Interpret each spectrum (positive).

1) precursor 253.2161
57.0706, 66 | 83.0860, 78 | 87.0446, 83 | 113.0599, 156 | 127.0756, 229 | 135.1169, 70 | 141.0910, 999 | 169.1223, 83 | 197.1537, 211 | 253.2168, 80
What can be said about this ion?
Ion formula C16H29O2+; adduct and structure open. Confidence 0.99. RT = 301 s.
Assigned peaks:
57.0706 C4H9+
83.0860 C6H11+
87.0446 C4H7O2+
113.0599 C6H9O2+
127.0756 C7H11O2+
135.1169 C10H15+
141.0910 C8H13O2+
169.1223 C10H17O2+ loss of C6H12
197.1537 C12H21O2+ loss of C4H8
253.2168 C16H29O2+ precursor

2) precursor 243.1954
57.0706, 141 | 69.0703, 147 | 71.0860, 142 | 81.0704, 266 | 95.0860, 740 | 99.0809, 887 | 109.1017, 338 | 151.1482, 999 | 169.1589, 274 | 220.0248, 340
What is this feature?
Ion formula C14H27O3+; adduct and structure open. Confidence 0.99. RT = 311 s.
Assigned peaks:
57.0706 C4H9+
69.0703 C5H9+
71.0860 C5H11+
81.0704 C6H9+
95.0860 C7H11+
99.0809 C6H11O+
109.1017 C8H13+
151.1482 C11H19+ loss of C3H8O3
169.1589 C11H21O+ loss of C3H6O2

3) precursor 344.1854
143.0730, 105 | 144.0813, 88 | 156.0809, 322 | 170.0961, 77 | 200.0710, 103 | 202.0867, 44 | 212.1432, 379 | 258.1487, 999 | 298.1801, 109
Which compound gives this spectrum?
Ion formula C20H26NO4+; adduct and structure open. Confidence 1.00. RT = 312 s.
Assigned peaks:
143.0730 C10H9N+•
144.0813 C10H10N+
156.0809 C11H10N+
170.0961 C12H12N+
200.0710 C12H10NO2+
202.0867 C12H12NO2+
212.1432 C15H18N+
258.1487 C16H20NO2+ loss of C4H6O2
298.1801 C19H24NO2+ loss of CH2O2

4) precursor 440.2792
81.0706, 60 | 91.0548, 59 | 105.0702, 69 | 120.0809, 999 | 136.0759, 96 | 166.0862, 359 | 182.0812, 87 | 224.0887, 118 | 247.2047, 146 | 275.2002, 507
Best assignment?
Ion formula C27H38NO4+; adduct and structure open. Likely class: Carboxylic acids and derivatives. Confidence 0.98. RT = 312 s.
Assigned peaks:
81.0706 C6H9+
91.0548 C7H7+
105.0702 C8H9+
120.0809 C8H10N+
136.0759 C8H10NO+
166.0862 C9H12NO2+
182.0812 C9H12NO3+

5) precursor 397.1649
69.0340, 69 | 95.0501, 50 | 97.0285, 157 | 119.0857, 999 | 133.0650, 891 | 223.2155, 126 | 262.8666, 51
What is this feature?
Best ion formula, uncertain: C23H25O6+. Confidence 0.53. RT = 315 s.
Assigned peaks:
69.0340 C4H5O+
95.0501 C6H7O+
97.0285 C5H5O2+
119.0857 C9H11+
133.0650 C9H9O+

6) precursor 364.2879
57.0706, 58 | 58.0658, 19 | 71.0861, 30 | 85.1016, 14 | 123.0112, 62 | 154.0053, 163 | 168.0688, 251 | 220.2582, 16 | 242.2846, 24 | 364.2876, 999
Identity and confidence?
Ion formula C19H42NO3S+; adduct and structure open. Likely class: Organic sulfonic acids and derivatives. Confidence 0.98. RT = 320 s.
Candidates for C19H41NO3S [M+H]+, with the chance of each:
Zwittergent 3-14, CCCCCCCCCCCCCC[N+](C)(C)CCCS(=O)(=O)[O-], p=0.30
not listed, p=0.70
Assigned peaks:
57.0706 C4H9+
58.0658 C3H8N+
71.0861 C5H11+
85.1016 C6H13+
123.0112 C3H7O3S+
168.0688 C5H14NO3S+
242.2846 C16H36N+
364.2876 C19H42NO3S+ precursor

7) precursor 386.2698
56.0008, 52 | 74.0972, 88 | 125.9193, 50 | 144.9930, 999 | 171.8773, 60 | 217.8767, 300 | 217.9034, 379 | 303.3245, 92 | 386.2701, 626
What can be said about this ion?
Ion formula C19H41NNaO3S+; adduct and structure open. This ion alone may not settle the call. Confidence 0.96. RT = 320 s.
Assigned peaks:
74.0972 C4H12N+
144.9930 C3H6NaO3S+
386.2701 C19H41NNaO3S+ precursor

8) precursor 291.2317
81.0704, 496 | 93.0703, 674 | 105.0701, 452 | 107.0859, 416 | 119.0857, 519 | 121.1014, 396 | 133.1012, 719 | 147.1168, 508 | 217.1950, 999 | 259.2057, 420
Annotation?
Ion formula C19H31O2+; adduct and structure open. Confidence 1.00. RT = 324 s.
Assigned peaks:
81.0704 C6H9+
93.0703 C7H9+
105.0701 C8H9+
107.0859 C8H11+
119.0857 C9H11+
121.1014 C9H13+
133.1012 C10H13+
147.1168 C11H15+
217.1950 C16H25+ loss of C3H6O2
259.2057 C18H27O+ loss of CH4O

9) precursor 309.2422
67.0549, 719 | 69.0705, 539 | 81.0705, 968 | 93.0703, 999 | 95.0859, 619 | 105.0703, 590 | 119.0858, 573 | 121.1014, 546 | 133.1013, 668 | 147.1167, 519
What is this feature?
Ion formula C19H33O3+; adduct and structure open. Confidence 1.00. RT = 324 s.
Assigned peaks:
67.0549 C5H7+
69.0705 C5H9+
81.0705 C6H9+
93.0703 C7H9+
95.0859 C7H11+
105.0703 C8H9+
119.0858 C9H11+
121.1014 C9H13+
133.1013 C10H13+
147.1167 C11H15+

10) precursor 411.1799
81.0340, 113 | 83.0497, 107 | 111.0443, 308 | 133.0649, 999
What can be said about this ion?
Best ion formula, uncertain: C24H27O6+. Confidence 0.76. RT = 327 s.
Assigned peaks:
81.0340 C5H5O+
83.0497 C5H7O+
111.0443 C6H7O2+
133.0649 C9H9O+

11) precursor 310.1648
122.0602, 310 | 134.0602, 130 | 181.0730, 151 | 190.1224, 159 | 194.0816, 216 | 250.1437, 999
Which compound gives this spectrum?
Ion formula C16H24NO5+; adduct and structure open. Confidence 0.95. RT = 329 s.
Assigned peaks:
122.0602 C7H8NO+
134.0602 C8H8NO+
181.0730 C9H11NO3+•
190.1224 C12H16NO+
194.0816 C10H12NO3+
250.1437 C14H20NO3+ loss of C2H4O2

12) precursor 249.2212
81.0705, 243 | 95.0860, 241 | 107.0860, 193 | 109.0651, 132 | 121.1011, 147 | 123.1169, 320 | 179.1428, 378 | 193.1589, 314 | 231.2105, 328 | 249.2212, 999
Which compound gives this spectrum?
Ion formula C17H29O+; adduct and structure open. Confidence 1.00. RT = 331 s.
Assigned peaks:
81.0705 C6H9+
95.0860 C7H11+
107.0860 C8H11+
109.0651 C7H9O+
121.1011 C9H13+
123.1169 C9H15+
179.1428 C12H19O+ loss of C5H10
193.1589 C13H21O+ loss of C4H8
231.2105 C17H27+ loss of H2O
249.2212 C17H29O+ precursor

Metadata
Listed for the study as a whole: Botrytis cinerea, Bacillus subtilis
MS platform: Q Exactive HF
Sample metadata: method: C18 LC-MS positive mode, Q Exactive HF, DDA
Title: Botrytis-Bacillus - Interaction
Keywords: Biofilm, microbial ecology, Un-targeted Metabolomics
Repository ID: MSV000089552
